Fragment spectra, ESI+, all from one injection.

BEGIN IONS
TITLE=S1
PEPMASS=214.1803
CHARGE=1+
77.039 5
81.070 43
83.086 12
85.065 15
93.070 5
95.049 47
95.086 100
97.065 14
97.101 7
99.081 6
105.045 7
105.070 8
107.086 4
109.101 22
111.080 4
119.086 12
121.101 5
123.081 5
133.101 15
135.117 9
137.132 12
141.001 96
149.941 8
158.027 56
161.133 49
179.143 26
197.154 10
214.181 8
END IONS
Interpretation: The ion is C12H24NO2+. Estimated probability 0.91. Observed at 516 s.
Fragment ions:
77.039: C6H5+ loss of C6H19NO2
81.070: C6H9+ loss of C6H15NO2
83.086: C6H11+ loss of C6H13NO2
85.065: C5H9O+ loss of C7H15NO
93.070: C7H9+ loss of C5H15NO2
95.049: C6H7O+ loss of C6H17NO
95.086: C7H11+ loss of C5H13NO2
97.065: C6H9O+ loss of C6H15NO
97.101: C7H13+ loss of C5H11NO2
99.081: C6H11O+ loss of C6H13NO
105.070: C8H9+ loss of C4H15NO2
107.086: C8H11+ loss of C4H13NO2
109.101: C8H13+ loss of C4H11NO2
111.080: C7H11O+ loss of C5H13NO
119.086: C9H11+ loss of C3H13NO2
121.101: C9H13+ loss of C3H11NO2
133.101: C10H13+ loss of C2H11NO2
135.117: C10H15+ loss of C2H9NO2
137.132: C10H17+ loss of C2H7NO2
161.133: C12H17+ loss of 2 H2O + NH3
179.143: C12H19O+ loss of H2O + NH3
197.154: C12H21O2+ loss of NH3
214.181: C12H24NO2+ (precursor)

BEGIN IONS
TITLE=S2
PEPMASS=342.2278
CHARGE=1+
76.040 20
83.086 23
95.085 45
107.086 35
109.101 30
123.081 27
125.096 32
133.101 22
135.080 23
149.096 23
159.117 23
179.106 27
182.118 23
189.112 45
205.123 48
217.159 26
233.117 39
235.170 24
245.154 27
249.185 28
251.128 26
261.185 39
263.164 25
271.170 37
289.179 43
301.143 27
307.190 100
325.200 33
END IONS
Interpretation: The ion is C18H32NO5+. Estimated probability 1.00. Observed at 495 s.
Fragment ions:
83.086: C6H11+
95.085: C7H11+
107.086: C8H11+
109.101: C8H13+
125.096: C8H13O+
133.101: C10H13+
135.080: C9H11O+
149.096: C10H13O+ loss of C8H19NO4
159.117: C12H15+ loss of C6H17NO5
179.106: C11H15O2+ loss of C7H17NO3
182.118: C10H16NO2+ loss of C8H16O3
189.112: C9H17O4+ loss of C9H15NO
217.159: C15H21O+ loss of C3H11NO4
235.170: C15H23O2+ loss of C3H9NO3
245.154: C16H21O2+ loss of C2H11NO3
249.185: C16H25O2+ loss of C2H7NO3
261.185: C17H25O2+ loss of CH7NO3
263.164: C16H23O3+ loss of C2H9NO2
271.170: C18H23O2+ loss of H9NO3
289.179: C18H25O3+ loss of 2 H2O + NH3
307.190: C18H27O4+ loss of H2O + NH3
325.200: C18H29O5+ loss of NH3

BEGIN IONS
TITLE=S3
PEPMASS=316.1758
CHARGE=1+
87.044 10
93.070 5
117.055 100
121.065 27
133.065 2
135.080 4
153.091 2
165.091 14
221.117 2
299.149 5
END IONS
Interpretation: The ion is C15H26NO6+. Estimated probability 1.00. Observed at 467 s.
Fragment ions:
87.044: C4H7O2+
93.070: C7H9+
117.055: C5H9O3+ loss of C10H17NO3
121.065: C8H9O+ loss of C7H17NO5
135.080: C9H11O+ loss of C6H15NO5
165.091: C10H13O2+ loss of C5H13NO4
299.149: C15H23O6+ loss of NH3

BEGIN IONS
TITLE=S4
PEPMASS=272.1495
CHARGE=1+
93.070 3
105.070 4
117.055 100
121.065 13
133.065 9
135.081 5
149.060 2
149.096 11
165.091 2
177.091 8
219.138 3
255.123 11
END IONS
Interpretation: C13H22NO5+; most likely C13H18O5 as [M+NH4]+. No structure assigned. Estimated probability 0.98. Observed at 463 s.
Fragment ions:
117.055: C5H9O3+ loss of C8H13NO2
121.065: C8H9O+ loss of C5H13NO4
133.065: C9H9O+ loss of C4H13NO4
135.081: C9H11O+ loss of C4H11NO4
149.096: C10H13O+ loss of C3H9NO4
177.091: C11H13O2+ loss of C2H9NO3
255.123: C13H19O5+ loss of NH3

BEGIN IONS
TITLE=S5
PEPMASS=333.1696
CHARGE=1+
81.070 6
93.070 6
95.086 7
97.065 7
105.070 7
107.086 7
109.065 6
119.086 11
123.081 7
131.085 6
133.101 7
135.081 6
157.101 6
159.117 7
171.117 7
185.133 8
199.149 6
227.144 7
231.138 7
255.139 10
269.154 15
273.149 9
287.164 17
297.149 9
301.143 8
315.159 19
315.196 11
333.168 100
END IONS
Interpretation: Unassigned. Observed at 468 s.

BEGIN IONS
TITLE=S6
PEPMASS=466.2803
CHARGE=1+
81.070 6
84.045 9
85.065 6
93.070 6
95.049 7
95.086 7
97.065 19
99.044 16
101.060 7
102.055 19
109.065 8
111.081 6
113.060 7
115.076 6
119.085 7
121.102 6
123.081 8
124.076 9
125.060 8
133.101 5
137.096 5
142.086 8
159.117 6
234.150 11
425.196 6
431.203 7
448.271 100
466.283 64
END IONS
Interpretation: Not annotated. Observed at 472 s.

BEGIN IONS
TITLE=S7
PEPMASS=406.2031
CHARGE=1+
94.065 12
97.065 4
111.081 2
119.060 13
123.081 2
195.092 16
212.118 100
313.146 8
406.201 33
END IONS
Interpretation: The ion is C26H24N5+. Likely class: Benzene and substituted derivatives. Estimated probability 0.91. Observed at 531 s.
Fragment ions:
94.065: C6H8N+
119.060: C7H7N2+
195.092: C13H11N2+
212.118: C13H14N3+ loss of C13H10N2
313.146: C20H17N4+ loss of C6H7N
406.201: C26H24N5+ (precursor)

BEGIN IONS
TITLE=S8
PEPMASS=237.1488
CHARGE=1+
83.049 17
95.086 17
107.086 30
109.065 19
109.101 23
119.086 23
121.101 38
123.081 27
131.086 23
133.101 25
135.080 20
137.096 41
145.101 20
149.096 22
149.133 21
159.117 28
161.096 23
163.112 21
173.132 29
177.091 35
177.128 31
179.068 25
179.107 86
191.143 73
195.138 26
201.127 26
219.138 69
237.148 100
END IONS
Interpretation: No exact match. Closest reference: Walleminone, C=C1CC(O)C(O)C(C)C(=O)CC2C1CC2(C)C ([M+H-H2O]+ 235.1693), shifted by +1.9793 (+O -CH2). That gives C14H21O3+. The scaffold is a hypothesis. Observed at 498 s.
Fragment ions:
83.049: C5H7O+ loss of C9H14O2
95.086: C7H11+ loss of C7H10O3
107.086: C8H11+ loss of C6H10O3
109.065: C7H9O+ loss of C7H12O2
109.101: C8H13+ loss of C6H8O3
119.086: C9H11+ loss of C5H10O3
121.101: C9H13+ loss of C5H8O3
131.086: C10H11+ loss of C4H10O3
133.101: C10H13+ loss of C4H8O3
135.080: C9H11O+ loss of C5H10O2
137.096: C9H13O+ loss of C5H8O2
145.101: C11H13+ loss of C3H8O3
149.096: C10H13O+ loss of C4H8O2
159.117: C12H15+ loss of C2H6O3
161.096: C11H13O+ loss of C3H8O2
163.112: C11H15O+ loss of C3H6O2
173.132: C13H17+ loss of CH2O2 + H2O
177.091: C11H13O2+ loss of C3H8O
177.128: C12H17O+ loss of C2H4O2
179.107: C11H15O2+ loss of C3H6O
191.143: C13H19O+ loss of CH2O2
201.127: C14H17O+ loss of 2 H2O
219.138: C14H19O2+ loss of H2O
237.148: C14H21O3+ (precursor)

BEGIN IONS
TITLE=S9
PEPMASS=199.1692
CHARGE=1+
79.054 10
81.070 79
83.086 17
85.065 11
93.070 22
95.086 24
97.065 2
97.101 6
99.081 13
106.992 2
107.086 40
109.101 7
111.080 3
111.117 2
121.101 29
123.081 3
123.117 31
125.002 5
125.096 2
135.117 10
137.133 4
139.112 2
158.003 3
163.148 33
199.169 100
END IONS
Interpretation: The ion is C12H23O2+. Estimated probability 1.00. Observed at 522 s.
Fragment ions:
79.054: C6H7+ loss of C6H16O2
81.070: C6H9+ loss of C6H14O2
83.086: C6H11+ loss of C6H12O2
85.065: C5H9O+ loss of C7H14O
93.070: C7H9+ loss of C5H14O2
95.086: C7H11+ loss of C5H12O2
97.101: C7H13+ loss of C5H10O2
99.081: C6H11O+ loss of C6H12O
107.086: C8H11+ loss of C4H12O2
109.101: C8H13+ loss of C4H10O2
121.101: C9H13+ loss of C3H10O2
123.117: C9H15+ loss of C3H8O2
135.117: C10H15+ loss of C2H8O2
137.133: C10H17+ loss of C2H6O2
163.148: C12H19+ loss of 2 H2O
199.169: C12H23O2+ (precursor)

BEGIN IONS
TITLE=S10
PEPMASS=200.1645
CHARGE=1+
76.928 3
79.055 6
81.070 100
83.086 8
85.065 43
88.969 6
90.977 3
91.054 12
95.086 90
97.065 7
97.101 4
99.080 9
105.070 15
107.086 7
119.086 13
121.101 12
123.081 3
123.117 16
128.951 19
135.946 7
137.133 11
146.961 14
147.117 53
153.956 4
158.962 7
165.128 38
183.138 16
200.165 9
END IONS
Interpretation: The ion is C11H22NO2+. Estimated probability 0.96. Observed at 462 s.
Fragment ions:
79.055: C6H7+ loss of C5H15NO2
81.070: C6H9+ loss of C5H13NO2
83.086: C6H11+ loss of C5H11NO2
85.065: C5H9O+ loss of C6H13NO
91.054: C7H7+ loss of C4H15NO2
95.086: C7H11+ loss of C4H11NO2
97.065: C6H9O+ loss of C5H13NO
97.101: C7H13+ loss of C4H9NO2
99.080: C6H11O+ loss of C5H11NO
105.070: C8H9+ loss of C3H13NO2
107.086: C8H11+ loss of C3H11NO2
119.086: C9H11+ loss of C2H11NO2
121.101: C9H13+ loss of C2H9NO2
123.117: C9H15+ loss of C2H7NO2
137.133: C10H17+ loss of CH5NO2
147.117: C11H15+ loss of 2 H2O + NH3
165.128: C11H17O+ loss of H2O + NH3
183.138: C11H19O2+ loss of NH3
200.165: C11H22NO2+ (precursor)

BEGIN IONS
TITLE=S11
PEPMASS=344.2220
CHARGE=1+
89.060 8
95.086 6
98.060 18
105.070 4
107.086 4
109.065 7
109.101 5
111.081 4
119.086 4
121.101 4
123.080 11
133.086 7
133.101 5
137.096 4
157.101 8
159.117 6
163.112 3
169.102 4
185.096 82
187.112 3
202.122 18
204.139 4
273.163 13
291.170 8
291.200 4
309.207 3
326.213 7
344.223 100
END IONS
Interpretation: The ion is C21H30NO3+. Estimated probability 1.00. Observed at 490 s.
Fragment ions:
95.086: C7H11+
98.060: C5H8NO+
105.070: C8H9+
107.086: C8H11+
109.065: C7H9O+
109.101: C8H13+
111.081: C7H11O+
119.086: C9H11+
121.101: C9H13+
133.101: C10H13+
137.096: C9H13O+
157.101: C12H13+ loss of C9H17NO3
159.117: C12H15+ loss of C9H15NO3
169.102: C13H13+ loss of C8H17NO3
185.096: C13H13O+ loss of C8H17NO2
187.112: C13H15O+ loss of C8H15NO2
202.122: C13H16NO+ loss of C8H14O2
204.139: C13H18NO+ loss of C8H12O2
273.163: C21H21+ loss of H9NO3
326.213: C21H28NO2+ loss of H2O
344.223: C21H30NO3+ (precursor)

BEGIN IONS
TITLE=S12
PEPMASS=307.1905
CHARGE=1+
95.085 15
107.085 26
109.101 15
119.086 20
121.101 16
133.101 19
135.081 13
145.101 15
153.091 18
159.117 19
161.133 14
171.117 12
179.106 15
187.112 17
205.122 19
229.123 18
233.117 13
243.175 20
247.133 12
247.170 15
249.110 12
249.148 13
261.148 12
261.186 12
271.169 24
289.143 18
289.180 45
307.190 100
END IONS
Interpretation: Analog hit: parthenolide | C=C1C(=O)OC2C1CCC(C)=CCCC1(C)OC21 | [M+H]+ | delta +58.0419 | +C3H6O. Likely C18H26O4, observed as [M+H]+. The scaffold is a hypothesis. Observed at 475 s.
Fragment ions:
95.085: C7H11+
107.085: C8H11+
109.101: C8H13+ loss of C10H14O4
119.086: C9H11+ loss of C9H16O4
121.101: C9H13+ loss of C9H14O4
133.101: C10H13+ loss of C8H14O4
145.101: C11H13+ loss of C7H14O4
159.117: C12H15+ loss of C6H12O4
161.133: C12H17+ loss of C6H10O4
171.117: C13H15+ loss of C5H12O4
187.112: C13H15O+ loss of C5H12O3
205.122: C13H17O2+ loss of C5H10O2
229.123: C15H17O2+ loss of C3H10O2
233.117: C14H17O3+ loss of C4H10O
243.175: C17H23O+ loss of CH2O2 + H2O
247.133: C15H19O3+ loss of C3H8O
247.170: C16H23O2+ loss of C2H4O2
261.148: C16H21O3+ loss of C2H6O
261.186: C17H25O2+ loss of CH2O2
271.169: C18H23O2+ loss of 2 H2O
289.180: C18H25O3+ loss of H2O
307.190: C18H27O4+ (precursor)

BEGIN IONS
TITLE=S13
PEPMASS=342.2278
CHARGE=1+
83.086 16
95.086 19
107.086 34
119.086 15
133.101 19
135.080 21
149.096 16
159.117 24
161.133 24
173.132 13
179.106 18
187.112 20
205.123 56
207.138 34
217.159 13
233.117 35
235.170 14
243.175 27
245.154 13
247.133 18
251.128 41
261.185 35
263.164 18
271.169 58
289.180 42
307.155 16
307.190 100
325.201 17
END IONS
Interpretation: C18H32NO5+; most likely C18H28O5 as [M+NH4]+. No structure assigned. Estimated probability 0.99. Observed at 475 s.
Fragment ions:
83.086: C6H11+
95.086: C7H11+
107.086: C8H11+
119.086: C9H11+
133.101: C10H13+
135.080: C9H11O+
149.096: C10H13O+ loss of C8H19NO4
159.117: C12H15+ loss of C6H17NO5
161.133: C12H17+ loss of C6H15NO5
173.132: C13H17+ loss of C5H15NO5
179.106: C11H15O2+ loss of C7H17NO3
187.112: C13H15O+ loss of C5H17NO4
207.138: C13H19O2+ loss of C5H13NO3
217.159: C15H21O+ loss of C3H11NO4
235.170: C15H23O2+ loss of C3H9NO3
243.175: C17H23O+ loss of CH9NO4
245.154: C16H21O2+ loss of C2H11NO3
247.133: C15H19O3+ loss of C3H13NO2
261.185: C17H25O2+ loss of CH7NO3
263.164: C16H23O3+ loss of C2H9NO2
271.169: C18H23O2+ loss of H9NO3
289.180: C18H25O3+ loss of 2 H2O + NH3
307.190: C18H27O4+ loss of H2O + NH3
325.201: C18H29O5+ loss of NH3

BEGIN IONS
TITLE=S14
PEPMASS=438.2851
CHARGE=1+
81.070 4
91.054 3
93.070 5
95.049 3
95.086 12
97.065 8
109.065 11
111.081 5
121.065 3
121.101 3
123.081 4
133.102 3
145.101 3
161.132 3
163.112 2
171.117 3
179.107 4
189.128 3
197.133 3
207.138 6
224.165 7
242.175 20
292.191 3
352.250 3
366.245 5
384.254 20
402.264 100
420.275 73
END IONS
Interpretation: The ion is C24H40NO6+. Estimated probability 1.00. Observed at 536 s.
Fragment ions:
81.070: C6H9+
93.070: C7H9+
95.086: C7H11+
97.065: C6H9O+
109.065: C7H9O+
111.081: C7H11O+
207.138: C13H19O2+
224.165: C13H22NO2+
242.175: C13H24NO3+ loss of C11H16O3
384.254: C24H34NO3+ loss of 3 H2O
402.264: C24H36NO4+ loss of 2 H2O
420.275: C24H38NO5+ loss of H2O

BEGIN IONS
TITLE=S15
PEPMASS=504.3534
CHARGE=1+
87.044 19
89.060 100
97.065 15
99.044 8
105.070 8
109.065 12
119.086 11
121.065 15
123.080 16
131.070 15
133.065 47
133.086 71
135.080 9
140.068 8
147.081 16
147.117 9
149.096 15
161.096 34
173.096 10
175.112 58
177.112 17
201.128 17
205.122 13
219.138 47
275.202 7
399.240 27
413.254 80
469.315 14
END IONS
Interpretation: C26H50NO8+; most likely C26H46O8 as [M+NH4]+. No structure assigned. Estimated probability 0.96. Observed at 533 s.
Fragment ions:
87.044: C4H7O2+
89.060: C4H9O2+
97.065: C6H9O+
99.044: C5H7O2+
105.070: C8H9+
109.065: C7H9O+
119.086: C9H11+
121.065: C8H9O+
131.070: C6H11O3+
133.065: C9H9O+
133.086: C6H13O3+
135.080: C9H11O+
147.081: C10H11O+
147.117: C11H15+
149.096: C10H13O+
161.096: C11H13O+
173.096: C12H13O+
175.112: C12H15O+
177.112: C8H17O4+
201.128: C14H17O+
205.122: C13H17O2+
219.138: C14H19O2+
469.315: C26H45O7+ loss of H2O + NH3

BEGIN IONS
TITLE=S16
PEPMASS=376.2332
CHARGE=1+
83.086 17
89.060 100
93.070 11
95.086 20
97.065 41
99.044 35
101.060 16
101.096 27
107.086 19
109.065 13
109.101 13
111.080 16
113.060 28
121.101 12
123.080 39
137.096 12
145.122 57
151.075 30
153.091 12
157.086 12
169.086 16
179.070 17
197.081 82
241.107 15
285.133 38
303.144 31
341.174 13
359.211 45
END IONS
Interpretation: C18H34NO7+; most likely C18H30O7 as [M+NH4]+. No structure assigned. Estimated probability 0.95. Observed at 502 s.
Fragment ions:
83.086: C6H11+
89.060: C4H9O2+
93.070: C7H9+
95.086: C7H11+
97.065: C6H9O+
99.044: C5H7O2+
101.060: C5H9O2+
101.096: C6H13O+
107.086: C8H11+
109.065: C7H9O+
109.101: C8H13+
111.080: C7H11O+
113.060: C6H9O2+
121.101: C9H13+
137.096: C9H13O+
145.122: C8H17O2+
151.075: C9H11O2+
153.091: C9H13O2+
157.086: C8H13O3+
169.086: C9H13O3+
179.070: C10H11O3+ loss of C8H23NO4
197.081: C10H13O4+ loss of C8H21NO3
303.144: C14H23O7+ loss of C4H11N

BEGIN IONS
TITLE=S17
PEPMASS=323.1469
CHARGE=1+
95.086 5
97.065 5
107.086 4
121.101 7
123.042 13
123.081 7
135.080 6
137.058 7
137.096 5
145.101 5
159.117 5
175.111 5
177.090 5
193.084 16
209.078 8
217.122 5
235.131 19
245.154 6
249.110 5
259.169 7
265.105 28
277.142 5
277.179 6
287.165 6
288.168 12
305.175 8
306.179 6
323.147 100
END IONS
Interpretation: The ion is C15H24NaO6+. Estimated probability 0.96. Observed at 512 s.
Fragment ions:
95.086: C7H11+
97.065: C6H9O+
107.086: C8H11+
121.101: C9H13+
123.042: C5H8NaO2+
135.080: C9H11O+ loss of C6H13NaO5
137.058: C6H10NaO2+ loss of C9H14O4
137.096: C9H13O+ loss of C6H11NaO5
145.101: C11H13+ loss of C4H11NaO6
159.117: C12H15+ loss of C3H9NaO6
175.111: C12H15O+ loss of C3H9NaO5
193.084: C9H14NaO3+ loss of C6H10O3
209.078: C9H14NaO4+ loss of C6H10O2
217.122: C14H17O2+ loss of CH7NaO4
235.131: C12H20NaO3+ loss of C3H4O3
249.110: C12H18NaO4+ loss of C3H6O2
265.105: C12H18NaO5+ loss of C3H6O
323.147: C15H24NaO6+ (precursor)

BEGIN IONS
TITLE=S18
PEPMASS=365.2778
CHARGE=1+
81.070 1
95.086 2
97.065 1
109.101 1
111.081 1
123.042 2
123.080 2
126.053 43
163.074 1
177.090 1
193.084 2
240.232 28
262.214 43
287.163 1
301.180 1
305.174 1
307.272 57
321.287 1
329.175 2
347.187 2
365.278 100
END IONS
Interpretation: [M+Na]+ of C19H38N2O3: Lauramidopropyl betaine, CCCCCCCCCCCC(=O)NCCC[N+](C)(C)CC(=O)[O-], or an isomer much like it. Estimated probability 0.92. Observed at 514 s.
Possible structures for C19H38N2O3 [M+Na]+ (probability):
Lauramidopropyl betaine, CCCCCCCCCCCC(=O)NCCC[N+](C)(C)CC(=O)[O-] (92%)
not listed (8%)
Fragment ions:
126.053: C4H9NNaO2+
240.232: C15H30NO+ loss of C4H8NNaO2
262.214: C15H29NNaO+ loss of C4H9NO2
307.272: C17H36N2NaO+ loss of C2H2O2
365.278: C19H38N2NaO3+ (precursor)

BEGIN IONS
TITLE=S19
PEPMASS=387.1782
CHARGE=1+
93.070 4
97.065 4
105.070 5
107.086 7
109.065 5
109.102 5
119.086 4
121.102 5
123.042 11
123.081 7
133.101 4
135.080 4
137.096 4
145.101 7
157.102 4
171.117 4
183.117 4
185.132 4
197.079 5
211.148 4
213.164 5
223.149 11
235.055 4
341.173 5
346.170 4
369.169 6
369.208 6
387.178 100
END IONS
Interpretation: C20H28NaO6+; most likely C20H28O6 as [M+Na]+. No structure assigned. Estimated probability 0.97. Observed at 486 s.
Possible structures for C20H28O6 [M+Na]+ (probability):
Terpentecin, CC1=CCCC2C1(C)C(=O)C(O)C(C)C2(C)CC(O)C1(C(=O)C=O)CO1 (6%)
Epinodosinol, C=C1C2CC(O)C3C(C2)(C(=O)OC2CCC(C)(C)C4C(O)OCC243)C1O (5%)
not listed (89%)
Fragment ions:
93.070: C7H9+
97.065: C6H9O+
105.070: C8H9+
107.086: C8H11+
109.065: C7H9O+
109.102: C8H13+
119.086: C9H11+
121.102: C9H13+
123.042: C5H8NaO2+
133.101: C10H13+
135.080: C9H11O+
137.096: C9H13O+
145.101: C11H13+
157.102: C12H13+
171.117: C13H15+
183.117: C14H15+
185.132: C14H17+
197.079: C8H14NaO4+ loss of C12H14O2
211.148: C16H19+ loss of C4H9NaO6
213.164: C16H21+ loss of C4H7NaO6
223.149: C17H19+ loss of C3H9NaO6
341.173: C19H26NaO4+ loss of CH2O2
369.169: C20H26NaO5+ loss of H2O
387.178: C20H28NaO6+ (precursor)

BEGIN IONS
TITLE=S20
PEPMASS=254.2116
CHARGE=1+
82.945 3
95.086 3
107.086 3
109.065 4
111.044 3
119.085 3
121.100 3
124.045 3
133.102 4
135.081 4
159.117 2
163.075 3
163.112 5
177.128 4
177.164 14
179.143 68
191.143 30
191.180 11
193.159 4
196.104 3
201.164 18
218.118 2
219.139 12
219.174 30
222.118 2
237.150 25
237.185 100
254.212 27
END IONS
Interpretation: The ion is C15H28NO2+. Estimated probability 1.00. Observed at 522 s.
Fragment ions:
109.065: C7H9O+ loss of C8H19NO
133.102: C10H13+ loss of C5H15NO2
135.081: C9H11O+ loss of C6H17NO
177.164: C13H21+ loss of C2H7NO2
179.143: C12H19O+ loss of C3H9NO
191.143: C13H19O+ loss of C2H9NO
191.180: C14H23+ loss of CH5NO2
193.159: C13H21O+ loss of C2H7NO
201.164: C15H21+ loss of 2 H2O + NH3
219.174: C15H23O+ loss of H2O + NH3
237.185: C15H25O2+ loss of NH3
254.212: C15H28NO2+ (precursor)

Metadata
Source given for the study: environmental samples
MS platform: Q Exactive
Study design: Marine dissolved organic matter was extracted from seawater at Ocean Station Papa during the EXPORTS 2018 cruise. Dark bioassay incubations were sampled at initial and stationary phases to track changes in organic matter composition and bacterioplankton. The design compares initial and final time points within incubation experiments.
Time: initial
Material: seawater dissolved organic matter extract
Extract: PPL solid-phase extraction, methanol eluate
Setting: dark incubation experiment
Study: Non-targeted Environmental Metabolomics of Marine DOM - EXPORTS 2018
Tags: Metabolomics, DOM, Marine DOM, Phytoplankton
